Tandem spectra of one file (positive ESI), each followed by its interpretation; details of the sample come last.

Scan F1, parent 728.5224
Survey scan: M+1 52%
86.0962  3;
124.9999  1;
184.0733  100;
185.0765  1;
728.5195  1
[M+H]+ of PC 32:3, C40H74NO8P. (p = 0.97). Retention time: 7.4 min. CE 30.
Peak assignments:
  184.0733 C5H15NO4P+
  728.5195 precursor

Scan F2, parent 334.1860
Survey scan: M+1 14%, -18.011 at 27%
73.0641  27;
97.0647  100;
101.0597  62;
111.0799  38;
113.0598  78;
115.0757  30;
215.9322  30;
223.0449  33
The ion is C15H28NO7+. (p = 0.97). Retention time: 7.4 min. CE 30.
Peak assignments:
  73.0641 C4H9O+
  97.0647 C6H9O+
  101.0597 C5H9O2+
  111.0799 C7H11O+
  113.0598 C6H9O2+
  115.0757 C6H11O2+

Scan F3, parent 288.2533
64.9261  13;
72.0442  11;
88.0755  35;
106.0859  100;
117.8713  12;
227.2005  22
Lauryl diethanolamide, CCCCCCCCCCCC(=O)N(CCO)CCO or a close isomer (C16H33NO3, [M+H]+). Class: Fatty Acyls. (p = 0.97). Retention time: 7.5 min. CE 30.
Candidates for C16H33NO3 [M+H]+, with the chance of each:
  Lauryl diethanolamide, CCCCCCCCCCCC(=O)N(CCO)CCO 16%
  not listed 84%
Peak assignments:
  72.0442 C3H6NO+
  88.0755 C4H10NO+
  106.0859 C4H12NO2+
  227.2005 C14H27O2+

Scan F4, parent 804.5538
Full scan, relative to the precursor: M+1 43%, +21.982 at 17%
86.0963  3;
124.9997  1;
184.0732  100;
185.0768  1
[M+H]+ of PC 38:7, C46H78NO8P. (p = 1.00). Retention time: 7.5 min. CE 30.
Peak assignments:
  184.0732 C5H15NO4P+

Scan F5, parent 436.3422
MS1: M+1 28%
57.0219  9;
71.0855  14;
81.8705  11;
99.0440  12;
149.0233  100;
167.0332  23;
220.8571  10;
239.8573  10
C26H46NO4+; most likely C26H42O4 as [M+NH4]+. No structure assigned. Class: Benzene and substituted derivatives. (p = 0.91). Retention time: 7.5 min. CE 30.
Candidates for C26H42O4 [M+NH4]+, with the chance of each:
  Dinonyl phthalate, CCCCCCCCCOC(=O)c1ccccc1C(=O)OCCCCCCCCC 11%
  Octyl decyl phthalate, CCCCCCCCCCOC(=O)c1ccccc1C(=O)OCCCCCCCC 5%
  1-O-heptyl 2-O-undecyl benzene-1,2-dicarboxylate, CCCCCCCCCCCOC(=O)c1ccccc1C(=O)OCCCCCCC 4%
  bis(2-ethylheptyl) benzene-1,2-dicarboxylate, CCCCCC(CC)COC(=O)c1ccccc1C(=O)OCC(CC)CCCCC 3%
  not listed 77%
Peak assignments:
  71.0855 C5H11+
  99.0440 C5H7O2+
  149.0233 C8H5O3+
  167.0332 C8H7O4+

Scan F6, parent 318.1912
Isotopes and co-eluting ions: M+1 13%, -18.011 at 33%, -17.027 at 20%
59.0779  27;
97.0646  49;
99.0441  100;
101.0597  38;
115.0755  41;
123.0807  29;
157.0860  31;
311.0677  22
Best ion formula, uncertain: C15H28NO6+. (p = 0.87). Retention time: 7.5 min. CE 30.
Peak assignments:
  97.0646 C6H9O+
  99.0441 C5H7O2+
  101.0597 C5H9O2+
  115.0755 C6H11O2+
  123.0807 C8H11O+
  157.0860 C8H13O3+

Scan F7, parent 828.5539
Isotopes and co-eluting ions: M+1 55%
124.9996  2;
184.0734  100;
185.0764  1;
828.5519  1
C48H79NO8P+; most likely C48H78NO8P as [M+H]+. No structure assigned. Class: Glycerophospholipids. (p = 0.99). Retention time: 7.5 min. CE 30.
Peak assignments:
  184.0734 C5H15NO4P+
  828.5519 precursor

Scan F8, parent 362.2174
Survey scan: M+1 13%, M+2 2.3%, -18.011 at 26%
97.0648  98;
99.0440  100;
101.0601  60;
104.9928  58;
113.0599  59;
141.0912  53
The ion is C17H32NO7+. (p = 0.97). Retention time: 7.5 min. CE 30.
Candidates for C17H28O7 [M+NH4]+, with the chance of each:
  [6-oxo-6-(2-prop-2-enoyloxyethoxy)hexyl] 6-hydroxyhexanoate, C=CC(=O)OCCOC(=O)CCCCCOC(=O)CCCCCO 11%
  C=CC(=O)OCCCOC(C1COC(C)(C)O1)C1COC(C)(C)O1 4%
  not listed 85%
Peak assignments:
  97.0648 C6H9O+
  99.0440 C5H7O2+
  101.0601 C5H9O2+
  113.0599 C6H9O2+
  141.0912 C8H13O2+

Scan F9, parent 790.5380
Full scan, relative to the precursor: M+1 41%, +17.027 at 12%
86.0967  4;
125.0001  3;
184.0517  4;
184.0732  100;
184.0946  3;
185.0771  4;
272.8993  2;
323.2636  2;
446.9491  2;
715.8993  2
The ion is C45H77NO8P+. (p = 1.00). Retention time: 7.5 min. CE 30.
Peak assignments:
  184.0732 C5H15NO4P+

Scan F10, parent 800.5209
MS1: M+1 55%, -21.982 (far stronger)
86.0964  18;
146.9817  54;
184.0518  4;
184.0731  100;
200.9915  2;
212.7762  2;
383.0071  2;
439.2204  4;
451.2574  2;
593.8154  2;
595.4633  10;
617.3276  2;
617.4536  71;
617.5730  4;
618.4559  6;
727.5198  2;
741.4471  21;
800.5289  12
The ion is C44H76NNaO8P+. (p = 0.98). Retention time: 7.5 min. CE 30.
Peak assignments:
  86.0964 C5H12N+
  146.9817 C2H5NaO4P+
  741.4471 C41H67NaO8P+

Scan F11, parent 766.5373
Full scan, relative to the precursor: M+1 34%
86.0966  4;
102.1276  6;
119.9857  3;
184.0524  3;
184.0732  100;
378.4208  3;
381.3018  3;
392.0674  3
The ion is C43H77NO8P+. Class: Glycerophospholipids. (p = 0.95). Retention time: 7.5 min. CE 30.
Peak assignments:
  86.0966 C5H12N+
  102.1276 C6H16N+
  184.0732 C5H15NO4P+

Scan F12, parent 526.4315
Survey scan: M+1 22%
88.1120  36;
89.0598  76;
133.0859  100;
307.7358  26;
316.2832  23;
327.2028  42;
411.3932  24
The ion is C27H60NO8+. Class: Organooxygen compounds. (p = 0.94). Retention time: 7.5 min. CE 30.

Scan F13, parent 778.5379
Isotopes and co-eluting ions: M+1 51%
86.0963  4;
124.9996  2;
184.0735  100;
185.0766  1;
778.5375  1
C44H77NO8P+; most likely C44H76NO8P as [M+H]+. No structure assigned. Class: Glycerophospholipids. (p = 0.97). Retention time: 7.5 min. CE 30.
Peak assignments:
  184.0735 C5H15NO4P+
  778.5375 precursor

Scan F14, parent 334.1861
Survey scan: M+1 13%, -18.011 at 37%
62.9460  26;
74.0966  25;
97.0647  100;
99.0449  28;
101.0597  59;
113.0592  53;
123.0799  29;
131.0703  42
The ion is C15H28NO7+. (p = 0.97). Retention time: 7.5 min. CE 30.
Peak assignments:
  97.0647 C6H9O+
  99.0449 C5H7O2+
  101.0597 C5H9O2+
  113.0592 C6H9O2+
  123.0799 C8H11O+
  131.0703 C6H11O3+

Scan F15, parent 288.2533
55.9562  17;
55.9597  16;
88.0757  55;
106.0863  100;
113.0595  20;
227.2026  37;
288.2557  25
Lauryl diethanolamide, CCCCCCCCCCCC(=O)N(CCO)CCO or a close isomer (C16H33NO3, [M+H]+). Class: Fatty Acyls. (p = 0.97). Retention time: 7.6 min. CE 30.
Candidates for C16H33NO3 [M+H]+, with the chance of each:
  Lauryl diethanolamide, CCCCCCCCCCCC(=O)N(CCO)CCO 16%
  not listed 84%
Peak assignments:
  88.0757 C4H10NO+
  106.0863 C4H12NO2+
  113.0595 C6H9O2+
  288.2557 precursor

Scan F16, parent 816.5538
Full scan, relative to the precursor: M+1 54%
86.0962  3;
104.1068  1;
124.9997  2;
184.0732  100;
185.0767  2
The ion is C47H79NO8P+. Class: Glycerophospholipids. (p = 0.92). Retention time: 7.6 min. CE 30.
Peak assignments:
  184.0732 C5H15NO4P+

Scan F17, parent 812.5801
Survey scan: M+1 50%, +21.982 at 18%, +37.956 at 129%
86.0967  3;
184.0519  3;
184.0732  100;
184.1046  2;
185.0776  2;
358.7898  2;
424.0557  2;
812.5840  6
Best ion formula, uncertain: C45H83NO9P+. Retention time: 7.6 min. CE 30.
Peak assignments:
  184.0732 C5H15NO4P+
  812.5840 precursor

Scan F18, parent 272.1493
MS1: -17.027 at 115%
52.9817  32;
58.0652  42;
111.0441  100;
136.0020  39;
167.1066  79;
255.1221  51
Best ion formula, uncertain: C13H22NO5+. (p = 0.71). Retention time: 7.6 min. CE 30.
Peak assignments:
  111.0441 C6H7O2+
  167.1066 C10H15O2+
  255.1221 C13H19O5+

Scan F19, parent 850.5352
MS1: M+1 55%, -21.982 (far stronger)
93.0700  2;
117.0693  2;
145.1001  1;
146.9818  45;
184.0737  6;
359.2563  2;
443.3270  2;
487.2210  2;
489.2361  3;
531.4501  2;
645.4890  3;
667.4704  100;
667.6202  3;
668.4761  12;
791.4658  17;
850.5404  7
C48H78NNaO8P+; most likely C48H78NO8P as [M+Na]+. No structure assigned. Class: Glycerophospholipids. (p = 0.97). Retention time: 7.6 min. CE 30.
Peak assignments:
  146.9818 C2H5NaO4P+
  850.5404 precursor

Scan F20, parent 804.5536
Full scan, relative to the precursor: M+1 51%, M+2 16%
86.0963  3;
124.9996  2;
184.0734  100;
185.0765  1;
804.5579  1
[M+H]+ of PC 38:7, C46H78NO8P. (p = 1.00). Retention time: 7.6 min. CE 30.
Peak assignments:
  184.0734 C5H15NO4P+
  804.5579 precursor

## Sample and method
Sample origin: Caenorhabditis elegans
Acquired on: Thermo Orbitrap ID-X Tribrid
Method: positive mode lipidomics, C18
Medium: NGM plates with OP50, 51 mM NaCl
Material: whole worms (day 1 adults)
Time: day 1 adult
Genotype: osm-8(dr170) mutant
Sample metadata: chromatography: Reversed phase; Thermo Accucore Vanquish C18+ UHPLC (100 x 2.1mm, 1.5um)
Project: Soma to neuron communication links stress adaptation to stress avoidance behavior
